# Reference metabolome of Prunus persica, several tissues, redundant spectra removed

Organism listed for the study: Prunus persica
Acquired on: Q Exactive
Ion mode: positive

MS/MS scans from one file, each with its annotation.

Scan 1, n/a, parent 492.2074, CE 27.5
Low, ≤ 4 %: [133.1012 209.1535]
Mid, 4–15 %: [293.1013 85.0289 [C4H5O2+] 149.0596 [C9H9O2+] 81.0340 [C5H5O+] 69.0341 [C4H5O+] 97.0287 [C5H5O2+]]
High, 15–50 %: [103.0544 [C8H7+]]
Top, > 50 %: [131.0490 [C9H7O+]]
Assignment: Ion C21H34NO12+, likely [M+NH4]+ of C21H30O12; structure open. (p = 0.84).
Candidates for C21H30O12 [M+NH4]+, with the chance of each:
- O=C(C=Cc1ccccc1)OCC1OC(OCC(O)C(O)C(O)C(O)CO)C(O)C(O)C1O 10%
- none of these 90%

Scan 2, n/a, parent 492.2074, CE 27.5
Low, ≤ 4 %: [339.1058 103.0545 105.0335 69.0342]
Mid, 4–15 %: [131.0490 [C9H7O+] 149.0596 [C9H9O2+] 89.0390 [C7H5+]]
High, 15–50 %: [117.0336 [C8H5O+]]
Top, > 50 %: [177.0544 [C10H9O3+] 145.0283 [C9H5O2+]]
Assignment: Ion C21H34NO12+, likely [M+NH4]+ of C21H30O12; structure open. Class: Fatty Acyls. (p = 0.99)

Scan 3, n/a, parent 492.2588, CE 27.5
Mid, 4–15 %: [105.0700 [C8H9+]]
High, 15–50 %: [135.0803 [C9H11O+] 133.1009 [C10H13+] 109.1014 [C8H13+] 173.1323 [C13H17+] 131.0853 [C10H11+]]
Top, > 50 %: [109.0650 [C7H9O+] 105.0337 [C7H5O+] 209.1534 [C13H21O2+] 191.1426 [C13H19O+]]
Assignment: Ion C26H38NO8+, likely [M+NH4]+ of C26H34O8; structure open. (p = 0.99)
